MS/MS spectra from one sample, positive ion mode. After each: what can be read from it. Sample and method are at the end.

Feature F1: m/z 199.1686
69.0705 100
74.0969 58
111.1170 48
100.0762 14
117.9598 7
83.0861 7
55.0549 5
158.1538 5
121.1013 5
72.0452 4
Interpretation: Ion C12H23O2+, likely [M+H]+ of C12H22O2; structure open. (p = 0.97). Retention 10.3 min.
Assigned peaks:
55.0549: C4H7+ (C8H16O2 lost)
69.0705: C5H9+ (C7H14O2 lost)
83.0861: C6H11+ (C6H12O2 lost)
111.1170: C8H15+ (C4H8O2 lost)
121.1013: C9H13+ (C3H10O2 lost)

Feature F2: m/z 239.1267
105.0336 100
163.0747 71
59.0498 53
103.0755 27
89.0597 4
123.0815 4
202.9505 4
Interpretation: Ion C13H19O4+, likely [M+H]+ of C13H18O4; structure open. (p = 0.99). Retention 10.3 min.
Ranked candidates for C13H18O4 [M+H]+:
0.14 2-[2-(2-methoxyethoxy)ethoxy]-1-phenylethanone, COCCOCCOCC(=O)c1ccccc1
0.09 1-(2-hydroxypropoxy)propan-2-yl benzoate, CC(O)COCC(C)OC(=O)c1ccccc1
0.77 something else
Assigned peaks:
59.0498: C3H7O+ (C10H12O3 lost)
89.0597: C4H9O2+ (C9H10O2 lost)
103.0755: C5H11O2+ (C8H8O2 lost)
105.0336: C7H5O+ (C6H14O3 lost)
163.0747: C10H11O2+ (C3H8O2 lost)

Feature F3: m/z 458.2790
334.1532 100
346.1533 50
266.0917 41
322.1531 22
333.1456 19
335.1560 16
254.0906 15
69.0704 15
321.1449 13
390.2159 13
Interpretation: Ion C29H36N3O2+, likely [M+H]+ of C29H35N3O2; structure open. Likely class: Indoles and derivatives. (p = 0.99). Retention 10.4 min.
Ranked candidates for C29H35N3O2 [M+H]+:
0.09 C=CC(C)(C)c1[nH]c2c(CC=C(C)C)cc(CC=C(C)C)cc2c1C=c1nc(O)c(=C)[nH]c1=O
0.03 C=CC(C)(C)c1[nH]c2ccc(CC=C(C)C)c(CC=C(C)C)c2c1C=c1nc(O)c(=C)[nH]c1=O
0.88 something else
Assigned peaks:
69.0704: C5H9+
266.0917: C15H12N3O2+ (C14H24 lost)
322.1531: C19H20N3O2+ (C10H16 lost)
333.1456: C20H19N3O2+•
334.1532: C20H20N3O2+ (C9H16 lost)
346.1533: C21H20N3O2+ (C8H16 lost)
390.2159: C24H28N3O2+ (C5H8 lost)

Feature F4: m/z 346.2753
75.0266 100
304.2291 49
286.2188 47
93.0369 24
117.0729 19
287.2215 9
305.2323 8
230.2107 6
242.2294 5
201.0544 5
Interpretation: Unknown. Retention 10.4 min.

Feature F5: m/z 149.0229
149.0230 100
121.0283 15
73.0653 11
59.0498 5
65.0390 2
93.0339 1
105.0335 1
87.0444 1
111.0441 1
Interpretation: The ion is C8H5O3+. (p = 1.00). Retention 10.4 min.
Assigned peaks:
65.0390: C5H5+ (C3O3 lost)
93.0339: C6H5O+ (C2O2 lost)
105.0335: C7H5O+ (CO2 lost)
121.0283: C7H5O2+ (CO lost)
149.0230: C8H5O3+ (precursor)

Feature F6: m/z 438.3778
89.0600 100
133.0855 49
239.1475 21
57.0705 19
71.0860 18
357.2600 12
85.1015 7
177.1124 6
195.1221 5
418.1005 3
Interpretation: Ion C23H52NO6+, likely [M+NH4]+ of C23H48O6; structure open. Likely class: Organooxygen compounds. (p = 0.96). Retention 10.4 min.
Ranked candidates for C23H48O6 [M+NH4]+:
0.30 2-[2-[2-[2-(2-tridecoxyethoxy)ethoxy]ethoxy]ethoxy]ethanol, CCCCCCCCCCCCCOCCOCCOCCOCCOCCO
0.70 something else
Assigned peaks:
57.0705: C4H9+
71.0860: C5H11+
85.1015: C6H13+
195.1221: C8H19O5+
239.1475: C10H23O6+ (C13H29N lost)

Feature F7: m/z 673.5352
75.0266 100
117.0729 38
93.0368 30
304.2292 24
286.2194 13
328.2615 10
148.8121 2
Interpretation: No confident match or formula. Retention 10.5 min.

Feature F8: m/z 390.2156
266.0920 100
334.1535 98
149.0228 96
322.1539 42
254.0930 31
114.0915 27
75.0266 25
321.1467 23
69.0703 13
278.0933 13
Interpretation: Ion C24H28N3O2+, likely [M+H]+ of C24H27N3O2; structure open. Likely class: Indoles and derivatives. (p = 0.97). Retention 10.5 min.
Ranked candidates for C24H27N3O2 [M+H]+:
0.08 C=CC(C)(C)c1[nH]c2ccc(CC=C(C)C)cc2c1C=c1nc(O)c(=C)[nH]c1=O
0.06 C=CC(C)(C)c1[nH]c2c(CC=C(C)C)cccc2c1C=c1nc(O)c(=C)[nH]c1=O
0.06 C=CC(C)(C)c1[nH]c2cc(CC=C(C)C)ccc2c1C=c1nc(O)c(=C)nc1O
0.80 something else
Assigned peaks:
69.0703: C5H9+
114.0915: C6H12NO+
254.0930: C14H12N3O2+ (C10H16 lost)
266.0920: C15H12N3O2+ (C9H16 lost)
278.0933: C16H12N3O2+ (C8H16 lost)
321.1467: C19H19N3O2+•
322.1539: C19H20N3O2+ (C5H8 lost)
334.1535: C20H20N3O2+ (C4H8 lost)

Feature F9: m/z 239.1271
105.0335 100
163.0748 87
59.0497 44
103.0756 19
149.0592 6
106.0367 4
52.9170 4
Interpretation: Ion C13H19O4+, likely [M+H]+ of C13H18O4; structure open. (p = 0.99). Retention 10.5 min.
Ranked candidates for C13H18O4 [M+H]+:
0.14 2-[2-(2-methoxyethoxy)ethoxy]-1-phenylethanone, COCCOCCOCC(=O)c1ccccc1
0.09 1-(2-hydroxypropoxy)propan-2-yl benzoate, CC(O)COCC(C)OC(=O)c1ccccc1
0.77 something else
Assigned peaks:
59.0497: C3H7O+ (C10H12O3 lost)
103.0756: C5H11O2+ (C8H8O2 lost)
105.0335: C7H5O+ (C6H14O3 lost)
149.0592: C9H9O2+ (C4H10O2 lost)
163.0748: C10H11O2+ (C3H8O2 lost)

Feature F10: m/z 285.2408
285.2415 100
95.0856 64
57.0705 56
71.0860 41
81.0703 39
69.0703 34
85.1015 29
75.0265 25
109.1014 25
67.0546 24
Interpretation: The ion is C17H33O3+. Likely class: Glycerolipids. (p = 1.00). Retention 10.5 min.
Assigned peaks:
57.0705: C4H9+
67.0546: C5H7+
69.0703: C5H9+
71.0860: C5H11+
81.0703: C6H9+
85.1015: C6H13+
95.0856: C7H11+ (C10H22O3 lost)
109.1014: C8H13+ (C9H20O3 lost)
285.2415: C17H33O3+ (precursor)

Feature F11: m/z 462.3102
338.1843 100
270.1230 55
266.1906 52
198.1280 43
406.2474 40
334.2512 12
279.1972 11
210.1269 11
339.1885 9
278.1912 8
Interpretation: Formula C29H39N3O2, ion [M+H]+. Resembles echinulin (C=CC(C)(C)c1[nH]c2c(CC=C(C)C)cc(CC=C(C)C)cc2c1CC1NC(=O)C(C)NC1=O) but not peak for peak; possibly an isomer. Class: Organic acids and derivatives > Carboxylic acids and derivatives. Retention 10.5 min.
Assigned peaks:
198.1280: C14H16N+
210.1269: C15H16N+
266.1906: C19H24N+ (C10H16N2O2 lost)
270.1230: C15H16N3O2+ (C14H24 lost)
278.1912: C20H24N+ (C9H16N2O2 lost)
279.1972: C20H25N+•
334.2512: C24H32N+ (C5H8N2O2 lost)
338.1843: C20H24N3O2+ (C9H16 lost)
406.2474: C25H32N3O2+ (C4H8 lost)

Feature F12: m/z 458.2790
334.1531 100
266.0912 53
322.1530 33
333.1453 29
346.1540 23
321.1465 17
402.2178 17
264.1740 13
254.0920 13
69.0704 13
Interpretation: Ion C29H36N3O2+, likely [M+H]+ of C29H35N3O2; structure open. Likely class: Indoles and derivatives. (p = 0.99). Retention 10.5 min.
Ranked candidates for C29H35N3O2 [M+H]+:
0.09 C=CC(C)(C)c1[nH]c2c(CC=C(C)C)cc(CC=C(C)C)cc2c1C=c1nc(O)c(=C)[nH]c1=O
0.03 C=CC(C)(C)c1[nH]c2ccc(CC=C(C)C)c(CC=C(C)C)c2c1C=c1nc(O)c(=C)[nH]c1=O
0.88 something else
Assigned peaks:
69.0704: C5H9+
254.0920: C14H12N3O2+
264.1740: C19H22N+ (C10H14N2O2 lost)
266.0912: C15H12N3O2+ (C14H24 lost)
321.1465: C19H19N3O2+•
322.1530: C19H20N3O2+ (C10H16 lost)
333.1453: C20H19N3O2+•
334.1531: C20H20N3O2+ (C9H16 lost)
346.1540: C21H20N3O2+ (C8H16 lost)
402.2178: C25H28N3O2+ (C4H8 lost)

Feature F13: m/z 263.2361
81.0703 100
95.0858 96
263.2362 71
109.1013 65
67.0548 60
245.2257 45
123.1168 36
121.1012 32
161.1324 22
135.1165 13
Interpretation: The ion is C18H31O+. Likely class: Fatty Acyls. (p = 1.00). Retention 10.6 min.
Assigned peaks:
67.0548: C5H7+ (C13H24O lost)
81.0703: C6H9+ (C12H22O lost)
95.0858: C7H11+ (C11H20O lost)
109.1013: C8H13+ (C10H18O lost)
121.1012: C9H13+ (C9H18O lost)
123.1168: C9H15+ (C9H16O lost)
135.1165: C10H15+ (C8H16O lost)
161.1324: C12H17+ (C6H14O lost)
245.2257: C18H29+ (H2O lost)
263.2362: C18H31O+ (precursor)

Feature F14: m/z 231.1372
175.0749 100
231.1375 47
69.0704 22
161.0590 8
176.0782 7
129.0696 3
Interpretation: The ion is C15H19O2+. (p = 1.00). Retention 10.6 min.
Assigned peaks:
69.0704: C5H9+ (C10H10O2 lost)
161.0590: C10H9O2+ (C5H10 lost)
175.0749: C11H11O2+ (C4H8 lost)
231.1375: C15H19O2+ (precursor)

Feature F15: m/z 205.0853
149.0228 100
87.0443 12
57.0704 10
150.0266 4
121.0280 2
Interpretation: The ion is C12H13O3+. (p = 1.00). Retention 10.6 min.
Assigned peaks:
57.0704: C4H9+ (C8H4O3 lost)
87.0443: C4H7O2+ (C8H6O lost)
149.0228: C8H5O3+ (C4H8 lost)

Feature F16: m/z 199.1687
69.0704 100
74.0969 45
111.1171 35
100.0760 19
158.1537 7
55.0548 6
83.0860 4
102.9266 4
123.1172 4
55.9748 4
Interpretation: Ion C12H23O2+, likely [M+H]+ of C12H22O2; structure open. (p = 0.96). Retention 10.7 min.
Assigned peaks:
55.0548: C4H7+ (C8H16O2 lost)
69.0704: C5H9+ (C7H14O2 lost)
83.0860: C6H11+ (C6H12O2 lost)
111.1171: C8H15+ (C4H8O2 lost)
123.1172: C9H15+ (C3H8O2 lost)

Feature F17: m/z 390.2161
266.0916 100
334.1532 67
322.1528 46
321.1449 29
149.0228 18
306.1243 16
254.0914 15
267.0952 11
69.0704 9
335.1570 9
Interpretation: Ion C24H28N3O2+, likely [M+H]+ of C24H27N3O2; structure open. Likely class: Indoles and derivatives. (p = 0.98). Retention 10.7 min.
Ranked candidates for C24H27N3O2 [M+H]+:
0.08 C=CC(C)(C)c1[nH]c2ccc(CC=C(C)C)cc2c1C=c1nc(O)c(=C)[nH]c1=O
0.06 C=CC(C)(C)c1[nH]c2c(CC=C(C)C)cccc2c1C=c1nc(O)c(=C)[nH]c1=O
0.06 C=CC(C)(C)c1[nH]c2cc(CC=C(C)C)ccc2c1C=c1nc(O)c(=C)nc1O
0.80 something else
Assigned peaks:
69.0704: C5H9+
254.0914: C14H12N3O2+ (C10H16 lost)
266.0916: C15H12N3O2+ (C9H16 lost)
306.1243: C18H16N3O2+ (C6H12 lost)
334.1532: C20H20N3O2+ (C4H8 lost)

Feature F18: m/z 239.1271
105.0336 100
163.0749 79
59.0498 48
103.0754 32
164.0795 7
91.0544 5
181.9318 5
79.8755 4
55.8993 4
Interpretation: Ion C13H19O4+, likely [M+H]+ of C13H18O4; structure open. (p = 0.99). Retention 10.7 min.
Ranked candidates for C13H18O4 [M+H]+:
0.14 2-[2-(2-methoxyethoxy)ethoxy]-1-phenylethanone, COCCOCCOCC(=O)c1ccccc1
0.09 1-(2-hydroxypropoxy)propan-2-yl benzoate, CC(O)COCC(C)OC(=O)c1ccccc1
0.77 something else
Assigned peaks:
59.0498: C3H7O+ (C10H12O3 lost)
91.0544: C7H7+ (C6H12O4 lost)
103.0754: C5H11O2+ (C8H8O2 lost)
105.0336: C7H5O+ (C6H14O3 lost)
163.0749: C10H11O2+ (C3H8O2 lost)

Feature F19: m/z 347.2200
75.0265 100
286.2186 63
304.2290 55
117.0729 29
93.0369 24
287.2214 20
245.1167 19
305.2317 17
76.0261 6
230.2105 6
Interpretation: Unassigned. Retention 10.7 min.

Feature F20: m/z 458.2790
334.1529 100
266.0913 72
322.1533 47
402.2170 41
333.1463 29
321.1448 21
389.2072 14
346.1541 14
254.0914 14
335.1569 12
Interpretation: Ion C29H36N3O2+, likely [M+H]+ of C29H35N3O2; structure open. Likely class: Indoles and derivatives. (p = 0.99). Retention 10.7 min.
Ranked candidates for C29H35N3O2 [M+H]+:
0.09 C=CC(C)(C)c1[nH]c2c(CC=C(C)C)cc(CC=C(C)C)cc2c1C=c1nc(O)c(=C)[nH]c1=O
0.03 C=CC(C)(C)c1[nH]c2ccc(CC=C(C)C)c(CC=C(C)C)c2c1C=c1nc(O)c(=C)[nH]c1=O
0.88 something else
Assigned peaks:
254.0914: C14H12N3O2+
266.0913: C15H12N3O2+ (C14H24 lost)
322.1533: C19H20N3O2+ (C10H16 lost)
333.1463: C20H19N3O2+•
334.1529: C20H20N3O2+ (C9H16 lost)
346.1541: C21H20N3O2+ (C8H16 lost)
402.2170: C25H28N3O2+ (C4H8 lost)

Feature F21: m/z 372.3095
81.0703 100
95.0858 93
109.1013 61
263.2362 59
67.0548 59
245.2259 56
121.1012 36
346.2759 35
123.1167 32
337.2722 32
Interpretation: [M+NH4]+ of C21H38O4. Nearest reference: MG 18:2; the fit is partial. Class: monoacylglycerol. Retention 10.8 min.
Assigned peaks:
81.0703: C6H9+
95.0858: C7H11+
109.1013: C8H13+
121.1012: C9H13+
123.1167: C9H15+
245.2259: C18H29+ (C3H13NO4 lost)
263.2362: C18H31O+ (C3H11NO3 lost)
337.2722: C21H37O3+ (H2O + NH3 lost)

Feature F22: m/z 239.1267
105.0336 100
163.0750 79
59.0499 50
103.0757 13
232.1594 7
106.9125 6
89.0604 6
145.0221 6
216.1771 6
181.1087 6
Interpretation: Ion C13H19O4+, likely [M+H]+ of C13H18O4; structure open. (p = 0.98). Retention 10.9 min.
Ranked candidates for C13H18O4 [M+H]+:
0.14 2-[2-(2-methoxyethoxy)ethoxy]-1-phenylethanone, COCCOCCOCC(=O)c1ccccc1
0.09 1-(2-hydroxypropoxy)propan-2-yl benzoate, CC(O)COCC(C)OC(=O)c1ccccc1
0.77 something else
Assigned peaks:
59.0499: C3H7O+ (C10H12O3 lost)
89.0604: C4H9O2+ (C9H10O2 lost)
103.0757: C5H11O2+ (C8H8O2 lost)
105.0336: C7H5O+ (C6H14O3 lost)
163.0750: C10H11O2+ (C3H8O2 lost)

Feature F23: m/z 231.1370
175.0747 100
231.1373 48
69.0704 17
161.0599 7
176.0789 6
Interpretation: The ion is C15H19O2+. (p = 1.00). Retention 11.0 min.
Assigned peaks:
69.0704: C5H9+ (C10H10O2 lost)
161.0599: C10H9O2+ (C5H10 lost)
175.0747: C11H11O2+ (C4H8 lost)
231.1373: C15H19O2+ (precursor)

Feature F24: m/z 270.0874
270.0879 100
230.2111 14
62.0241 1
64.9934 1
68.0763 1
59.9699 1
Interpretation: Unknown. Retention 11.0 min.

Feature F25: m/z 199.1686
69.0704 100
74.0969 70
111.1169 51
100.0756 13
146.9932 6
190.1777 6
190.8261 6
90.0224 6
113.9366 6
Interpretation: Ion C12H23O2+, likely [M+H]+ of C12H22O2; structure open. (p = 0.95). Retention 11.0 min.
Assigned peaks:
69.0704: C5H9+ (C7H14O2 lost)
111.1169: C8H15+ (C4H8O2 lost)

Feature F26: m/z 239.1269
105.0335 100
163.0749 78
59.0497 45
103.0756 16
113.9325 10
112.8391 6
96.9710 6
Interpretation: Ion C13H19O4+, likely [M+H]+ of C13H18O4; structure open. (p = 0.98). Retention 11.0 min.
Ranked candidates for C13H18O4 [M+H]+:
0.14 2-[2-(2-methoxyethoxy)ethoxy]-1-phenylethanone, COCCOCCOCC(=O)c1ccccc1
0.09 1-(2-hydroxypropoxy)propan-2-yl benzoate, CC(O)COCC(C)OC(=O)c1ccccc1
0.77 something else
Assigned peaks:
59.0497: C3H7O+ (C10H12O3 lost)
103.0756: C5H11O2+ (C8H8O2 lost)
105.0335: C7H5O+ (C6H14O3 lost)
163.0749: C10H11O2+ (C3H8O2 lost)

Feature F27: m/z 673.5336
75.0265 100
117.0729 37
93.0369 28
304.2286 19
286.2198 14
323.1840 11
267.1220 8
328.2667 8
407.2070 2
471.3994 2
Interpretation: Unknown. Retention 11.1 min.

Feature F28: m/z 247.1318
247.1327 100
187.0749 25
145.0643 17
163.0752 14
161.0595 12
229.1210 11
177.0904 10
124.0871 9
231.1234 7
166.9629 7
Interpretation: The ion is C15H19O3+. (p = 1.00). Retention 11.2 min.
Assigned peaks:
145.0643: C10H9O+ (C5H10O2 lost)
161.0595: C10H9O2+ (C5H10O lost)
163.0752: C10H11O2+ (C5H8O lost)
177.0904: C11H13O2+ (C4H6O lost)
187.0749: C12H11O2+ (C3H8O lost)
229.1210: C15H17O2+ (H2O lost)
247.1327: C15H19O3+ (precursor)

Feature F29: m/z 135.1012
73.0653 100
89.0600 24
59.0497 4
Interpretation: The ion is C6H15O3+. Likely class: Organooxygen compounds. (p = 1.00). Retention 11.3 min.
Assigned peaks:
59.0497: C3H7O+ (C3H8O2 lost)
73.0653: C4H9O+ (C2H6O2 lost)
89.0600: C4H9O2+ (C2H6O lost)

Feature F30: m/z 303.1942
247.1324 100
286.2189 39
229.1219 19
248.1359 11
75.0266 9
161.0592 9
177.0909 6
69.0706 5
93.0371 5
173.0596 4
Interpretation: Ion C19H27O3+, likely [M+H]+ of C19H26O3; structure open. (p = 0.93). Retention 11.3 min.
Ranked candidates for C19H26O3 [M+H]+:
0.30 Tetrahydroauroglaucin, CCCCCC=Cc1c(O)cc(CC=C(C)C)c(O)c1C=O
0.70 something else
Assigned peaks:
69.0706: C5H9+
161.0592: C10H9O2+ (C9H18O lost)
173.0596: C11H9O2+ (C8H18O lost)
177.0909: C11H13O2+ (C8H14O lost)
229.1219: C15H17O2+ (C4H10O lost)
247.1324: C15H19O3+ (C4H8 lost)

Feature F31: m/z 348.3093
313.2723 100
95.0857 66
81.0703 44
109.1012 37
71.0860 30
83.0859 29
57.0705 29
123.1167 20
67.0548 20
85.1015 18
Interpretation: Level 3: C19H38O4 | [M+NH4]+ | MG 16:0 or isomer. Retention 11.4 min.
Assigned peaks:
71.0860: C5H11+
81.0703: C6H9+
83.0859: C6H11+
85.1015: C6H13+
95.0857: C7H11+
109.1012: C8H13+
123.1167: C9H15+
313.2723: C19H37O3+ (H2O + NH3 lost)

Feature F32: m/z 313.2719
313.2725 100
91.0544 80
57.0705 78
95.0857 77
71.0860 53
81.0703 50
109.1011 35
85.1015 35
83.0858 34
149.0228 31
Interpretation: The ion is C19H37O3+. Likely class: Glycerolipids. (p = 1.00). Retention 11.5 min.
Assigned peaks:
57.0705: C4H9+
71.0860: C5H11+
81.0703: C6H9+
83.0858: C6H11+
85.1015: C6H13+
91.0544: C7H7+
95.0857: C7H11+
109.1011: C8H13+
313.2725: C19H37O3+ (precursor)

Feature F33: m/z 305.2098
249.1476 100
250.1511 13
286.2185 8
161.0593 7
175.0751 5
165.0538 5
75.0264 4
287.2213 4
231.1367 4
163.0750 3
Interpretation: [M+H]+ of C19H28O3. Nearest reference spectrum Flavoglaucin, C(CC)CCCCc1c(O)cc(CC=C(C)C)c(O)c1C=O; the fit is partial, so an isomer is as likely. Alternative with the same formula: CCCC=CCCc1c(O)cc(CCC(C)C)c(O)c1C=O. Belongs to Lipids and lipid-like molecules / Prenol lipids. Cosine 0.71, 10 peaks. Retention 11.6 min.
Assigned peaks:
161.0593: C10H9O2+ (C9H20O lost)
163.0750: C10H11O2+ (C9H18O lost)
165.0538: C9H9O3+ (C10H20 lost)
175.0751: C11H11O2+ (C8H18O lost)
231.1367: C15H19O2+ (C4H10O lost)
249.1476: C15H21O3+ (C4H8 lost)

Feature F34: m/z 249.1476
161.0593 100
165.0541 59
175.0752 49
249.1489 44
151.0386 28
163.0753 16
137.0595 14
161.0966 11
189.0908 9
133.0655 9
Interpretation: The ion is C15H21O3+. (p = 1.00). Retention 11.7 min.
Assigned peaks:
133.0655: C9H9O+ (C6H12O2 lost)
137.0595: C8H9O2+ (C7H12O lost)
151.0386: C8H7O3+ (C7H14 lost)
161.0593: C10H9O2+ (C5H12O lost)
161.0966: C11H13O+ (C4H8O2 lost)
163.0753: C10H11O2+ (C5H10O lost)
165.0541: C9H9O3+ (C6H12 lost)
175.0752: C11H11O2+ (C4H10O lost)
189.0908: C12H13O2+ (C3H8O lost)
249.1489: C15H21O3+ (precursor)

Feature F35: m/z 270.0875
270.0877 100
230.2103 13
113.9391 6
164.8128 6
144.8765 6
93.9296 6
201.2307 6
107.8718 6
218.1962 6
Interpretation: No confident match or formula. Retention 11.7 min.

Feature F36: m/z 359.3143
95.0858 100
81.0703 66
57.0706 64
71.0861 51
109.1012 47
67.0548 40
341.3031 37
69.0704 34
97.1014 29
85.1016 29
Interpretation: [M+H]+ of MG 18:0, C21H42O4; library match, given at the level the spectrum supports. Retention 12.2 min.
Assigned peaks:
57.0706: C4H9+
67.0548: C5H7+
69.0704: C5H9+
71.0861: C5H11+
81.0703: C6H9+
85.1016: C6H13+
95.0858: C7H11+
97.1014: C7H13+
109.1012: C8H13+
341.3031: C21H41O3+ (H2O lost)

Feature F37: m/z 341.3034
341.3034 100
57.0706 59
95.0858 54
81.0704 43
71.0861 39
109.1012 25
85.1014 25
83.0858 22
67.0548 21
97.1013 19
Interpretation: The ion is C21H41O3+. Likely class: Glycerolipids. (p = 1.00). Retention 12.4 min.
Assigned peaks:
57.0706: C4H9+
67.0548: C5H7+
71.0861: C5H11+
81.0704: C6H9+
83.0858: C6H11+
85.1014: C6H13+
95.0858: C7H11+
97.1013: C7H13+
109.1012: C8H13+
341.3034: C21H41O3+ (precursor)

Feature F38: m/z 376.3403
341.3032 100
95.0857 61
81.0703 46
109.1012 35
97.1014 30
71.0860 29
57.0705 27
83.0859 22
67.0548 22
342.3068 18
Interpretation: Lipid MG 18:0 (C21H42O4, [M+NH4]+), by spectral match. (monoacylglycerol). Retention 12.4 min.
Assigned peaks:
71.0860: C5H11+
81.0703: C6H9+
83.0859: C6H11+
95.0857: C7H11+
97.1014: C7H13+
109.1012: C8H13+
341.3032: C21H41O3+ (H2O + NH3 lost)

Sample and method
The study covers: Bacteria, Fungi
Instrument: Q Exactive Plus
Run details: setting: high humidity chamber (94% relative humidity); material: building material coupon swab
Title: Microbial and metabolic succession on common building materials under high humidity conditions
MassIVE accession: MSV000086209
